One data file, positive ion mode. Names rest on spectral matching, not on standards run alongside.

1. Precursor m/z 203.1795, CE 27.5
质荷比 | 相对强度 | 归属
203.1796 | 100 | C15H23+ precursor
105.0703 | 63 | C8H9+ (C7H14 lost)
133.1013 | 59 | C10H13+ (C5H10 lost)
119.0858 | 57 | C9H11+ (C6H12 lost)
147.1169 | 56 | C11H15+ (C4H8 lost)
95.0860 | 51 | C7H11+ (C8H12 lost)
109.1014 | 36 | C8H13+ (C7H10 lost)
161.1325 | 29 | C12H17+ (C3H6 lost)
107.0860 | 28 | C8H11+ (C7H12 lost)
81.0705 | 23 | C6H9+ (C9H14 lost)
91.0547 | 20 | C7H7+ (C8H16 lost)
67.0551 | 17 | C5H7+ (C10H16 lost)
93.0704 | 17 | C7H9+ (C8H14 lost)
121.1015 | 17 | C9H13+ (C6H10 lost)
69.0706 | 16 | C5H9+ (C10H14 lost)
175.1483 | 14 | C13H19+ (C2H4 lost)
55.0551 | 12 | C4H7+ (C11H16 lost)
79.0549 | 12 | C6H7+ (C9H16 lost)
Call: Ion formula C15H23+; adduct and structure open.

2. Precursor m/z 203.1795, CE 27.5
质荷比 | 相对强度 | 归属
203.1796 | 100 | C15H23+ precursor
95.0861 | 68 | C7H11+ (C8H12 lost)
147.1169 | 58 | C11H15+ (C4H8 lost)
105.0703 | 45 | C8H9+ (C7H14 lost)
119.0858 | 42 | C9H11+ (C6H12 lost)
109.1016 | 42 | C8H13+ (C7H10 lost)
81.0706 | 41 | C6H9+ (C9H14 lost)
107.0860 | 35 | C8H11+ (C7H12 lost)
133.1013 | 31 | C10H13+ (C5H10 lost)
93.0705 | 19 | C7H9+ (C8H14 lost)
67.0551 | 19 | C5H7+ (C10H16 lost)
161.1325 | 17 | C12H17+ (C3H6 lost)
121.1014 | 16 | C9H13+ (C6H10 lost)
91.0549 | 13 | C7H7+ (C8H16 lost)
69.0707 | 10 | C5H9+ (C10H14 lost)
79.0550 | 10 | C6H7+ (C9H16 lost)
55.0551 | 9 | C4H7+ (C11H16 lost)
123.1171 | 8 | C9H15+ (C6H8 lost)
Call: Ion formula C15H23+; adduct and structure open.

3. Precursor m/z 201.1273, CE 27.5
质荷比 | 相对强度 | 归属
201.1274 | 100 | C14H17O+ precursor
159.0806 | 35 | C11H11O+ (C3H6 lost)
173.0963 | 28 | C12H13O+ (C2H4 lost)
145.1013 | 22 | C11H13+ (C3H4O lost)
131.0857 | 21 | C10H11+ (C4H6O lost)
159.1170 | 19 | C12H15+ (C2H2O lost)
145.0649 | 16 | C10H9O+ (C4H8 lost)
128.0623 | 15 | C10H8+•
117.0702 | 10 | C9H9+ (C5H8O lost)
105.0704 | 9 | C8H9+ (C6H8O lost)
91.0548 | 9 | C7H7+ (C7H10O lost)
81.0706 | 8 | C6H9+ (C8H8O lost)
118.9676 | 8 | 
172.0882 | 8 | C12H12O+•
67.0551 | 8 | C5H7+ (C9H10O lost)
143.0856 | 7 | C11H11+ (C3H6O lost)
119.0859 | 7 | C9H11+ (C5H6O lost)
93.0704 | 7 | C7H9+ (C7H8O lost)
Call: Ion formula C14H17O+; adduct and structure open.

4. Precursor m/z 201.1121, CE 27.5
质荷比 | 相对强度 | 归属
93.0704 | 100 | C7H9+ (C3H8O4 lost)
153.0910 | 94 | C9H13O2+ (CH4O2 lost)
121.1014 | 67 | C9H13+ (CH4O4 lost)
135.0805 | 61 | C9H11O+ (CH6O3 lost)
119.0858 | 49 | C9H11+ (CH6O4 lost)
73.0292 | 47 | C3H5O2+ (C7H12O2 lost)
107.0859 | 36 | C8H11+ (C2H6O4 lost)
111.0808 | 31 | C7H11O+ (C3H6O3 lost)
91.0548 | 25 | C7H7+ (C3H10O4 lost)
79.0549 | 24 | C6H7+ (C4H10O4 lost)
95.0861 | 24 | C7H11+ (C3H6O4 lost)
165.0911 | 22 | C10H13O2+ (2 H2O lost)
109.1015 | 20 | C8H13+ (C2H4O4 lost)
67.0551 | 19 | C5H7+ (C5H10O4 lost)
81.0706 | 18 | C6H9+ (C4H8O4 lost)
147.0804 | 17 | C10H11O+ (3 H2O lost)
201.1122 | 15 | C10H17O4+ precursor
137.0961 | 13 | C9H13O+ (CH2O2 + H2O lost)
Call: C10H17O4+; most likely C10H16O4 as [M+H]+. No structure assigned.

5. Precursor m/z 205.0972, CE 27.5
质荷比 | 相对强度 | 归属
146.0601 | 100 | C9H8NO+ (C2H5NO lost)
188.0707 | 83 | C11H10NO2+ (NH3 lost)
118.0654 | 44 | C8H8N+ (C3H5NO2 lost)
144.0809 | 22 | C10H10N+ (CH3NO2 lost)
149.0234 | 15 | 
132.0809 | 11 | C9H10N+ (C2H3NO2 lost)
159.0919 | 9 | C10H11N2+ tryptophan immonium
170.0601 | 8 | C11H8NO+ (H2O + NH3 lost)
143.0730 | 6 | 
142.0651 | 4 | C10H8N+ (CH5NO2 lost)
Call: Tryptophan, C11H12N2O2, [M+H]+, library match (level 2). SMILES NC(Cc1c[nH]c2ccccc12)C(=O)O.

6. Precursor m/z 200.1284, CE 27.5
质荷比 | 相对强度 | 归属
87.0447 | 100 | C4H7O2+ (C6H11NO lost)
200.1282 | 86 | C10H18NO3+ precursor
97.0653 | 74 | C6H9O+ (C4H9NO2 lost)
86.0607 | 65 | C4H8NO+ (C6H10O2 lost)
116.9862 | 57 | 
98.9758 | 54 | 
134.9966 | 54 | 
114.0917 | 44 | C6H12NO+ (C4H6O2 lost)
84.0450 | 40 | C4H6NO+ (C6H12O2 lost)
57.0344 | 36 | C3H5O+ (C7H13NO2 lost)
56.9657 | 30 | 
81.0706 | 30 | C6H9+ (C4H9NO3 lost)
69.0707 | 28 | C5H9+ (C5H9NO3 lost)
99.0809 | 27 | C6H11O+ (C4H7NO2 lost)
84.0814 | 26 | C5H10N+ (C5H8O3 lost)
70.0660 | 24 | C4H8N+ (C6H10O3 lost)
119.0188 | 24 | 
114.0665 | 22 | 
Call: Ion formula C10H18NO3+; adduct and structure open.

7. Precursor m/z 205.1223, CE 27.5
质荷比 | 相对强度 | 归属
121.0650 | 100 | C8H9O+ (C5H8O lost)
93.0704 | 57 | C7H9+ (C6H8O2 lost)
91.0548 | 17 | C7H7+ (C6H10O2 lost)
147.0554 | 13 | 
205.1224 | 13 | C13H17O2+ precursor
95.0497 | 8 | C6H7O+ (C7H10O lost)
149.0234 | 6 | 
159.1167 | 5 | C12H15+ (CH2O2 lost)
Call: Ion formula C13H17O2+; adduct and structure open.

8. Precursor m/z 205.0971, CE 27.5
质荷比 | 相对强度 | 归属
146.0601 | 100 | C9H8NO+ (C2H5NO lost)
188.0706 | 85 | C11H10NO2+ (NH3 lost)
118.0654 | 50 | C8H8N+ (C3H5NO2 lost)
144.0809 | 25 | C10H10N+ (CH3NO2 lost)
149.0234 | 23 | 
132.0809 | 12 | C9H10N+ (C2H3NO2 lost)
159.0918 | 11 | C10H11N2+ tryptophan immonium
170.0601 | 8 | C11H8NO+ (H2O + NH3 lost)
143.0732 | 6 | 
178.0500 | 5 | 
142.0650 | 5 | C10H8N+ (CH5NO2 lost)
117.0699 | 4 | C9H9+ (C2H4N2O2 lost)
Call: Putatively Tryptophan (C11H12N2O2, [M+H]+): NC(Cc1c[nH]c2ccccc12)C(=O)O Isomers are not excluded.

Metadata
Species named by the depositors: Hydrangea macrophylla
MS platform: Q Exactive
Project: Reference metabolome of Hydrangea macrophylla, several tissues, redundant spectra removed
